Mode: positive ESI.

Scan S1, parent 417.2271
(107.0471,96) = C7H7O+;(121.1076,117)
(131.0828,73);(135.1197,139)
(159.1141,102);(161.0931,102)
(173.1341,113) = C13H17+;(174.1397,138)
(189.0768,67) = C8H13O5+;(189.1294,88)
(191.1474,175);(195.1266,84)
(227.1084,108) = C15H15O2+ loss of C9H18O4;(241.1579,139) = C17H21O+ loss of C7H12O5
(241.1965,100) = C18H25+ loss of C6H8O6;(251.1799,114) = C19H23+ loss of C5H10O6
(269.1871,351) = C19H25O+ loss of C5H8O5;(270.1952,129)
(279.1738,339) = C20H23O+ loss of C4H10O5;(280.1752,125)
(297.1833,999) = C20H25O2+ loss of C4H8O4;(298.1842,285)
(315.1947,285) = C20H27O3+ loss of C4H6O3;(357.2069,110) = C22H29O4+ loss of C2H4O2
(358.2132,104);(375.2155,316) = C22H31O5+ loss of C2H2O
(376.2137,152);(417.2285,140) = C24H33O6+ (precursor)
Call: Ion formula C24H33O6+; adduct and structure open. Confidence 0.95. RT 4.1 min.

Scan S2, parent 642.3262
(103.0535,69) = C8H7+;(107.0483,120) = C7H7O+
(131.0490,882) = C9H7O+;(132.0526,96)
(135.1158,84) = C10H15+;(161.0955,96) = C11H13O+
(173.1331,76) = C13H17+;(175.0735,73) = C11H11O2+
(189.1272,77) = C13H17O+;(191.1428,79) = C13H19O+
(207.1360,75) = C13H19O2+;(241.1580,107) = C17H21O+
(241.1945,73) = C18H25+;(251.1794,141) = C19H23+
(269.1903,283) = C19H25O+;(270.1922,72)
(279.1731,510) = C20H23O+;(280.1758,98)
(297.1839,999) = C20H25O2+;(298.1872,233)
(315.1949,455) = C20H27O3+;(316.1952,102)
(339.1958,62) = C22H27O3+;(357.2051,418) = C22H29O4+
(358.2081,142);(375.2140,347) = C22H31O5+
(376.2165,111);(417.2234,62) = C24H33O6+
Call: Likely formula C35H44O10 ([M+NH4]+, ion C35H48NO10+). Confidence 0.99. RT 4.9 min.

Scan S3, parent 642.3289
(102.0894,366);(107.0473,144) = C7H7O+
(109.1004,106) = C8H13+;(131.0484,960) = C9H7O+
(132.0505,65);(135.1167,92) = C10H15+
(159.1170,69) = C12H15+;(161.0969,77) = C11H13O+
(173.1312,83) = C13H17+;(191.1423,81) = C13H19O+
(207.1356,82) = C13H19O2+;(241.1560,87) = C17H21O+
(251.1792,176) = C19H23+;(253.1419,82) = C14H21O4+
(269.1898,329) = C19H25O+;(279.1727,420) = C20H23O+
(280.1820,72);(297.1837,999) = C20H25O2+
(297.2316,86);(298.1884,268)
(313.1634,72) = C16H25O6+;(315.1945,591) = C20H27O3+
(316.2005,110);(339.1958,67) = C22H27O3+
(357.2057,448) = C22H29O4+;(358.2120,83)
(375.2155,360) = C22H31O5+;(417.2238,75) = C24H33O6+
Call: Ion formula C35H48NO10+; adduct and structure open. Confidence 0.99. RT 4.7 min.

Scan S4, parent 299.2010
(107.0469,174);(109.0975,99)
(122.1094,54);(133.1022,82) = C10H13+ loss of C10H14O2
(135.0811,82) = C9H11O+ loss of C11H16O;(145.0993,84) = C11H13+ loss of C9H14O2
(147.0794,61) = C10H11O+ loss of C10H16O;(147.1147,53) = C11H15+ loss of C9H12O2
(149.1273,71);(151.0721,59)
(161.0973,122) = C11H13O+ loss of C9H14O;(163.1066,61)
(169.0850,63);(171.1158,131) = C13H15+ loss of C7H12O2
(173.1372,162);(187.1127,130) = C13H15O+ loss of C7H12O
(191.1403,178);(197.0979,57) = C14H13O+ loss of C6H14O
(198.1410,67);(201.1242,139)
(203.1446,77) = C14H19O+ loss of C6H8O;(219.1378,257) = C14H19O2+ loss of C6H8
(225.1590,58);(239.1417,109) = C17H19O+ loss of C3H8O
(257.1539,68) = C17H21O2+ loss of C3H6;(271.2075,112) = C19H27O+ loss of CO
(281.1881,238) = C20H25O+ loss of H2O;(299.1989,999) = C20H27O2+ (precursor)
Call: Ion formula C20H27O2+; adduct and structure open. Possibly formed in the source. Confidence 0.91. RT 4.3 min.

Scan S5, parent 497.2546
(105.0336,143) = C7H5O+;(107.0475,295) = C7H7O+
(149.0951,43) = C10H13O+;(175.1080,45)
(179.1118,40);(187.1077,56)
(207.1378,137) = C13H19O2+;(213.1275,44) = C15H17O+
(215.1432,156) = C15H19O+;(245.1993,41)
(251.1762,54) = C19H23+;(259.1646,40)
(269.1888,69) = C19H25O+;(279.1811,54) = C13H27O6+
(283.2022,87) = C20H27O+;(287.1977,101) = C19H27O2+
(288.2006,46);(297.1833,342) = C20H25O2+
(298.1819,44);(301.2166,122) = C20H29O2+ loss of C9H8O5
(313.1754,45);(315.1950,999) = C20H27O3+ loss of C9H10O4
(316.1982,279);(375.2136,87) = C22H31O5+ loss of C7H6O2
(391.2251,53) = C26H31O3+ loss of C3H6O4;(437.2310,111) = C27H33O5+ loss of C2H4O2
(438.2249,64);(497.2542,64) = C29H37O7+ (precursor)
Call: Ion formula C29H37O7+; adduct and structure open. Confidence 0.99. RT 4.2 min.

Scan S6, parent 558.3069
(105.0327,230);(107.0481,61)
(135.0439,48) = C8H7O2+;(135.1162,104) = C10H15+
(137.0952,52);(161.0955,44) = C11H13O+
(161.1327,66) = C12H17+;(163.1114,104) = C11H15O+
(165.1636,46) = C12H21+;(191.1423,50)
(223.1337,45) = C13H19O3+;(225.1270,39)
(225.1627,43);(239.1425,41)
(253.1945,140);(257.0798,79)
(271.2050,218);(272.2083,51)
(281.1896,325);(282.1923,79)
(297.1844,48);(299.2006,999)
(300.2032,227);(317.2099,195)
(318.2136,39);(359.2196,142)
(421.2357,98);(481.2548,45)
Call: Ion formula C29H45NNaO8+; adduct and structure open. Another ion of the same compound would help confirm this. Confidence 0.93. RT 4.4 min.

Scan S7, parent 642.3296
(102.0903,328);(107.0482,145) = C7H7O+
(109.1001,62) = C8H13+;(131.0485,996) = C9H7O+
(135.1156,125) = C10H15+;(161.0953,75) = C11H13O+
(173.1330,97) = C13H17+;(175.0745,79) = C11H11O2+
(189.1268,82) = C13H17O+;(191.1449,64)
(207.1370,72) = C13H19O2+;(235.1306,80) = C14H19O3+
(241.1590,111) = C17H21O+;(251.1806,162) = C19H23+
(269.1890,375) = C19H25O+;(279.1727,431) = C20H23O+
(280.1801,79);(297.1840,999) = C20H25O2+
(298.1868,290);(313.1668,91)
(315.1934,458) = C20H27O3+;(316.2012,76)
(339.1953,104) = C22H27O3+;(357.2030,393) = C22H29O4+
(358.2138,58) = C25H28NO+;(375.2153,453) = C22H31O5+
(376.2188,71);(417.2300,107)
Call: Ion formula C35H48NO10+; adduct and structure open. Confidence 0.99. RT 4.6 min.

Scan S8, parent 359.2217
(111.0436,597) = C6H7O2+;(135.0440,280) = C8H7O2+
(135.1190,154);(163.0761,958) = C10H11O2+ loss of C12H20O2
(163.1573,137);(165.1638,287) = C12H21+ loss of C10H10O4
(171.0656,368) = C8H11O4+ loss of C14H20;(173.1051,271)
(173.1344,175);(175.1455,128)
(189.1273,186) = C13H17O+ loss of C9H14O3;(191.1444,258) = C13H19O+ loss of C9H12O3
(215.1078,135) = C14H15O2+ loss of C8H16O2;(239.1439,150) = C17H19O+ loss of C5H12O3
(253.1905,278);(271.2000,349)
(281.1863,645) = C20H25O+ loss of C2H6O3;(282.1922,136)
(283.1954,159);(298.1851,146)
(298.1959,218);(299.1993,912) = C20H27O2+ loss of C2H4O2
(300.2171,329);(300.2472,129)
(301.2106,314);(317.2094,203) = C20H29O3+ loss of C2H2O
(331.2267,148) = C21H31O3+ loss of CO;(359.2206,999) = C22H31O4+ (precursor)
Call: Ion formula C22H31O4+; adduct and structure open. Confidence 0.93. RT 4.6 min.

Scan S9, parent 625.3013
(88.0776,140);(107.0488,65) = C7H7O+
(109.1007,84) = C8H13+;(131.0475,999) = C9H7O+
(135.1155,81) = C10H15+;(161.0963,105) = C11H13O+
(173.1326,149) = C13H17+;(175.0769,77) = C11H11O2+
(189.1263,86) = C13H17O+;(207.1347,77)
(241.1573,169) = C17H21O+;(241.1896,95)
(251.1810,104) = C19H23+;(252.1780,68)
(269.1866,328) = C19H25O+;(270.1889,90)
(279.1741,365) = C20H23O+;(297.1842,789) = C20H25O2+
(298.1909,175);(313.1758,82) = C20H25O3+
(315.1941,592) = C20H27O3+;(339.1992,75) = C15H31O8+
(357.2014,217) = C22H29O4+;(375.2163,356) = C22H31O5+
(376.2247,149);(563.2579,182) = C33H39O8+ loss of C2H6O2
(564.2628,155);(623.2723,81)
Call: Likely formula C35H44O10 ([M+H]+, ion C35H45O10+). Confidence 0.94. RT 4.9 min.

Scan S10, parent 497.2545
(105.0333,146) = C7H5O+;(107.0487,375) = C7H7O+
(108.0517,50);(123.0802,60) = C8H11O+
(161.0964,54) = C11H13O+;(191.1055,63) = C12H15O2+
(191.1460,51);(207.1374,110) = C13H19O2+
(209.1552,42) = C13H21O2+;(213.1301,44)
(215.1441,115) = C15H19O+;(251.1834,60) = C12H27O5+
(269.1898,130) = C19H25O+;(279.1736,102) = C20H23O+
(287.1982,121) = C19H27O2+;(297.1833,296) = C20H25O2+
(298.1865,72);(313.1825,81) = C20H25O3+ loss of C9H12O4
(315.1945,999) = C20H27O3+ loss of C9H10O4;(316.1974,165)
(317.2018,46);(375.2142,134) = C22H31O5+ loss of C7H6O2
(391.2221,78) = C26H31O3+ loss of C3H6O4;(419.2206,46) = C27H31O4+ loss of C2H6O3
(437.2305,136) = C27H33O5+ loss of C2H4O2;(479.2469,45) = C29H35O6+ loss of H2O
(495.2317,206);(497.2476,158) = C29H37O7+ (precursor)
Call: Ion formula C29H37O7+; adduct and structure open. Confidence 0.99. RT 4.4 min.

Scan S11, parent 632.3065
(107.0480,140) = C7H7O+;(121.0273,343) = C7H5O2+
(135.1138,69);(161.0973,117) = C11H13O+
(163.0402,226) = C9H7O3+;(173.1320,91) = C13H17+
(189.1282,62) = C13H17O+;(191.1457,60)
(207.1387,59) = C13H19O2+;(217.1224,66) = C14H17O2+
(223.1503,56) = C17H19+;(241.1557,79) = C17H21O+
(241.1938,87) = C18H25+;(251.1800,90) = C19H23+
(269.1890,284) = C19H25O+;(270.1910,65)
(279.1721,392) = C20H23O+;(280.1780,77)
(297.1835,999) = C20H25O2+;(298.1867,170)
(315.1939,376) = C20H27O3+;(316.1974,108)
(339.1959,61) = C22H27O3+;(357.2030,453) = C22H29O4+
(358.2058,137);(375.2144,271) = C22H31O5+
(376.2193,73);(417.2204,55)
Call: Likely formula C33H42O11 ([M+NH4]+, ion C33H46NO11+). Class: Prenol lipids. Confidence 0.95. RT 4.8 min.

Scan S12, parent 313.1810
(79.0565,31);(107.0463,28)
(119.0847,65) = C9H11+ loss of C11H14O3;(121.0640,34) = C8H9O+ loss of C12H16O2
(123.0783,61) = C8H11O+ loss of C12H14O2;(133.0987,45)
(135.0802,31) = C9H11O+ loss of C11H14O2;(145.1015,36) = C11H13+ loss of C9H12O3
(163.1142,77);(171.0774,43)
(173.0957,42) = C12H13O+ loss of C8H12O2;(191.1062,93) = C12H15O2+ loss of C8H10O
(193.1064,34);(197.1328,40) = C15H17+ loss of C5H8O3
(199.1064,37);(207.1217,53)
(208.1176,28);(211.1081,48)
(213.1248,35) = C15H17O+ loss of C5H8O2;(225.1309,41)
(235.1074,28);(253.1180,49)
(253.1721,29);(267.1726,99) = C19H23O+ loss of CH2O2
(277.1608,36) = C20H21O+ loss of 2 H2O;(295.1675,189) = C20H23O2+ loss of H2O
(296.1698,33);(313.1789,999) = C20H25O3+ (precursor)
Call: Ion formula C20H25O3+; adduct and structure open. Confidence 0.92. RT 4.4 min.

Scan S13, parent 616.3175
(105.0332,139) = C7H5O+;(107.0488,102) = C7H7O+
(109.1006,58) = C8H13+;(135.1169,67) = C10H15+
(161.0964,72) = C11H13O+;(173.1326,82) = C13H17+
(175.0755,60) = C11H11O2+;(189.1275,52) = C13H17O+
(191.1434,78) = C13H19O+;(207.1381,60) = C13H19O2+
(235.1335,54) = C14H19O3+;(241.1591,104) = C17H21O+
(241.1951,54) = C18H25+;(251.1797,118) = C19H23+
(269.1904,266) = C19H25O+;(270.1931,58)
(279.1751,379) = C20H23O+;(280.1781,83)
(287.2003,49) = C19H27O2+;(297.1866,999) = C20H25O2+
(298.1884,164);(315.1960,380) = C20H27O3+
(316.1981,79);(357.2067,366) = C22H29O4+
(358.2085,71);(375.2166,233) = C22H31O5+
(376.2196,56);(419.2206,51) = C27H31O4+ loss of C6H15NO6
Call: Likely formula C33H42O10 ([M+NH4]+, ion C33H46NO10+). Confidence 0.91. RT 4.2 min.

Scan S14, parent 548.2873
(107.0487,161) = C7H7O+;(133.1012,92) = C10H13+
(135.1165,56) = C10H15+;(161.1323,66) = C12H17+
(163.1117,59) = C11H15O+;(175.1478,85) = C13H19+
(191.1426,57) = C13H19O+;(193.1588,104) = C13H21O+
(211.1485,69) = C16H19+;(219.1381,125) = C14H19O2+
(225.1643,69) = C17H21+;(239.1425,60) = C17H19O+
(243.1376,47) = C16H19O2+;(243.1742,47) = C17H23O+
(253.1951,161) = C19H25+;(257.1534,57) = C17H21O2+
(263.1791,49) = C20H23+;(271.2055,241) = C19H27O+
(272.2087,57);(281.1903,376) = C20H25O+
(282.1930,90);(299.2012,999) = C20H27O2+
(300.2037,216);(317.2106,163) = C20H29O3+
(359.2195,49) = C22H31O4+ loss of C7H11NO5;(383.2207,85) = C24H31O4+ loss of C5H11NO5
(411.2156,102) = C25H31O5+ loss of C4H11NO4;(471.2366,61) = C27H35O7+ loss of C2H7NO2
Call: Likely formula C29H38O9 ([M+NH4]+, ion C29H42NO9+). Class: Prenol lipids. Confidence 0.99. RT 4.2 min.

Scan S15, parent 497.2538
(105.0331,130) = C7H5O+;(107.0480,373) = C7H7O+
(161.0980,73);(161.1326,56) = C12H17+
(173.0966,64) = C12H13O+;(191.1429,54) = C13H19O+
(207.1380,124) = C13H19O2+;(209.1486,75)
(215.1423,117) = C15H19O+;(235.1326,57) = C14H19O3+
(251.1793,83) = C19H23+;(259.1710,47) = C17H23O2+
(269.1884,142) = C19H25O+;(279.1717,70) = C20H23O+
(287.1991,86) = C19H27O2+;(297.1833,369) = C20H25O2+
(313.1758,80) = C20H25O3+ loss of C9H12O4;(315.1946,999) = C20H27O3+ loss of C9H10O4
(316.1971,204);(375.2106,108)
(376.2183,66);(395.1780,65)
(419.2171,60) = C27H31O4+ loss of C2H6O3;(420.2265,47)
(437.2310,83) = C27H33O5+ loss of C2H4O2;(455.2419,41) = C27H35O6+ loss of C2H2O
(495.2329,152);(497.2539,159) = C29H37O7+ (precursor)
Call: Ion formula C29H37O7+; adduct and structure open. Confidence 0.99. RT 4.3 min.

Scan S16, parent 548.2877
(107.0487,147) = C7H7O+;(133.1010,80) = C10H13+
(135.1162,46) = C10H15+;(161.1322,55) = C12H17+
(163.1117,53) = C11H15O+;(175.1482,77) = C13H19+
(191.1431,59) = C13H19O+;(193.1582,91) = C13H21O+
(201.1274,46) = C14H17O+;(211.1478,60) = C16H19+
(219.1384,114) = C14H19O2+;(225.1634,63) = C17H21+
(239.1425,53) = C17H19O+;(253.1948,146) = C19H25+
(257.1537,45) = C17H21O2+;(263.1786,44) = C20H23+
(271.2057,222) = C19H27O+;(272.2089,51)
(281.1901,360) = C20H25O+;(282.1931,85)
(299.2009,999) = C20H27O2+;(300.2036,201)
(317.2101,153) = C20H29O3+;(359.2202,47) = C22H31O4+ loss of C7H11NO5
(383.2203,81) = C24H31O4+ loss of C5H11NO5;(411.2152,100) = C25H31O5+ loss of C4H11NO4
(429.2252,49) = C25H33O6+ loss of C4H9NO3;(471.2359,57) = C27H35O7+ loss of C2H7NO2
Call: Likely formula C29H38O9 ([M+NH4]+, ion C29H42NO9+). Confidence 0.99. RT 4.2 min.

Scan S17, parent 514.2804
(105.0332,120) = C7H5O+;(107.0484,431) = C7H7O+
(108.0519,37);(151.1115,36)
(161.0959,45) = C11H13O+;(175.1122,30)
(179.1426,32);(191.1072,49) = C12H15O2+
(191.1426,35);(207.1373,175) = C13H19O2+
(209.1540,62) = C13H21O2+;(215.1424,137) = C15H19O+
(259.1676,57) = C17H23O2+;(269.1888,56) = C19H25O+
(287.1992,93) = C19H27O2+;(295.1681,54) = C20H23O2+
(297.1840,199) = C20H25O2+;(298.1883,44)
(313.1779,246) = C20H25O3+;(314.1825,86)
(315.1949,999) = C20H27O3+ loss of C9H13NO4;(316.1979,231)
(333.2037,35);(375.2154,126) = C22H31O5+ loss of C7H9NO2
(376.2191,34);(437.2313,93) = C27H33O5+ loss of C2H7NO2
(455.2404,46) = C27H35O6+ loss of C2H5NO;(497.2514,62) = C29H37O7+ loss of NH3
Call: Likely formula C29H36O7 ([M+NH4]+, ion C29H40NO7+). Confidence 0.96. RT 4.4 min.

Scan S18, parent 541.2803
(105.0325,280) = C7H5O+;(107.0482,56) = C7H7O+
(109.1007,40) = C8H13+;(135.0438,46) = C8H7O2+
(135.1173,124) = C10H15+;(137.0959,63) = C9H13O+
(161.0961,36);(161.1311,43) = C12H17+
(163.0738,31);(163.1115,145) = C11H15O+
(165.1644,61) = C12H21+;(187.1114,32)
(191.1430,38);(223.1323,60) = C13H19O3+
(253.1943,79) = C19H25+;(257.0796,42) = C15H13O4+
(271.2047,188) = C19H27O+;(272.2090,44)
(281.1885,199) = C20H25O+;(282.1956,49)
(299.1989,999) = C20H27O2+;(300.2029,256)
(317.2095,166) = C20H29O3+;(318.2130,43)
(359.2196,197) = C22H31O4+ loss of C9H10O4;(360.2224,51)
(421.2347,125) = C27H33O4+ loss of C4H8O4;(481.2576,87) = C29H37O6+ loss of C2H4O2
Call: Likely formula C31H40O8 ([M+H]+, ion C31H41O8+). Confidence 0.91. RT 4.7 min.

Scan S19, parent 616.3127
(105.0329,229) = C7H5O+;(107.0484,152) = C7H7O+
(109.1007,853) = C8H13+;(110.1042,71)
(135.1167,88) = C10H15+;(161.0959,227) = C11H13O+
(163.0752,69) = C10H11O2+;(173.1330,82) = C13H17+
(189.0910,419) = C12H13O2+;(189.1261,77) = C13H17O+
(191.1423,80) = C13H19O+;(213.1278,58) = C15H17O+
(241.1582,111) = C17H21O+;(241.1946,70) = C18H25+
(251.1790,152) = C19H23+;(269.1887,365) = C19H25O+
(270.1927,72);(279.1734,382) = C20H23O+
(280.1771,75);(297.1849,999) = C20H25O2+
(298.1868,221);(315.1948,448) = C20H27O3+
(316.1976,91);(339.1935,71) = C22H27O3+
(357.2044,370) = C22H29O4+;(358.2075,91)
(375.2150,160) = C22H31O5+;(417.2243,63) = C24H33O6+ loss of C9H13NO4
Call: Likely formula C33H42O10 ([M+NH4]+, ion C33H46NO10+). Confidence 0.90. RT 4.3 min.

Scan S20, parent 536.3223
(83.0479,145) = C5H7O+;(107.0470,43) = C7H7O+
(109.1007,52) = C8H13+;(135.0408,45)
(135.1164,88) = C10H15+;(161.1314,48) = C12H17+
(163.0748,45) = C10H11O2+;(163.1125,72) = C11H15O+
(165.1627,61) = C12H21+;(175.1495,33)
(191.1433,47) = C13H19O+;(253.1935,113) = C19H25+
(271.2047,163) = C19H27O+;(272.2091,70)
(281.1893,286) = C20H25O+;(282.1942,55)
(295.1667,40);(297.1873,36)
(299.1999,999) = C20H27O2+;(300.2027,203)
(317.2098,160) = C20H29O3+;(318.2119,33)
(341.2101,34);(359.2212,209) = C22H31O4+ loss of C7H15NO4
(399.2463,61);(459.2653,66)
(477.2277,34);(501.2776,34)
Call: Likely formula C29H42O8 ([M+NH4]+, ion C29H46NO8+). Confidence 0.95. RT 4.3 min.

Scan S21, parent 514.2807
(105.0330,127) = C7H5O+;(107.0485,569) = C7H7O+
(108.0519,42);(123.0795,36)
(151.1128,33);(161.0958,65) = C11H13O+
(179.1067,33);(179.1437,45) = C12H19O+
(191.1064,41) = C12H15O2+;(191.1419,45) = C13H19O+
(207.1381,203) = C13H19O2+;(209.1526,74) = C13H21O2+
(215.1427,157) = C15H19O+;(259.1689,53) = C17H23O2+
(269.1893,63) = C19H25O+;(287.2002,103) = C19H27O2+
(297.1838,232) = C20H25O2+;(298.1878,54)
(313.1791,84) = C20H25O3+;(314.1800,35)
(315.1955,999) = C20H27O3+ loss of C9H13NO4;(316.1979,271)
(333.2046,39);(375.2156,124) = C22H31O5+ loss of C7H9NO2
(376.2178,34);(437.2308,86) = C27H33O5+ loss of C2H7NO2
(455.2427,33);(497.2504,47) = C29H37O7+ loss of NH3
Call: Likely formula C29H36O7 ([M+NH4]+, ion C29H40NO7+). Confidence 0.97. RT 4.4 min.

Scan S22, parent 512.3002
(107.0500,86) = C7H7O+;(107.0852,41) = C8H11+
(121.1014,54) = C9H13+;(133.1031,44)
(161.1308,51) = C12H17+;(163.1126,44) = C11H15O+
(163.1483,124) = C12H19+;(191.1423,66) = C13H19O+
(211.1505,51);(213.1639,40) = C16H21+
(225.1558,41);(231.1347,68)
(241.1615,68);(253.1949,129) = C19H25+
(271.0965,65) = C16H15O4+;(271.2033,228) = C19H27O+
(272.2084,49);(281.1886,261) = C20H25O+
(282.1920,59);(299.2003,999) = C20H27O2+
(300.2026,211);(301.2120,40) = C20H29O2+
(317.2110,78) = C20H29O3+ loss of C10H13NO3;(435.2514,369) = C28H35O4+ loss of C2H7NO2
(435.3023,39);(436.2506,157) = C27H34NO4+ loss of C3H8O2
(495.2700,231) = C30H39O6+ loss of NH3;(496.2780,90)
Call: Likely formula C30H38O6 ([M+NH4]+, ion C30H42NO6+). Class: Prenol lipids. Confidence 0.96. RT 4.9 min.
Candidates for C30H38O6 [M+NH4]+, with the chance of each: 9% CC(=O)OC12CC(C)C(OC(=O)Cc3ccccc3)C1C1OC1(C)CCC1C(C=C(C)C2=O)C1(C)C (in silico) | 9% C=C1CCC2C(C=C(C)C(=O)C3(OC(C)=O)CC(C)C(OC(=O)Cc4ccccc4)C3C1O)C2(C)C | 3% CC(=O)OC12CC(C)C(OC(=O)Cc3ccccc3)C1C=C(CO)CCC1C(C=C(C)C2=O)C1(C)C | 79% not listed

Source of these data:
Sample origin: Euphorbia weberbaueri
MS platform: Maxis II q-TOF
Study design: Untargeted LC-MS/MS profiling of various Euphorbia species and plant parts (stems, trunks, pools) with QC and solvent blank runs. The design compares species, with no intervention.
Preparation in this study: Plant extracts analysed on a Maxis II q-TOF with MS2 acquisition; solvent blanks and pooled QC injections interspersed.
Dataset: Various plant parts
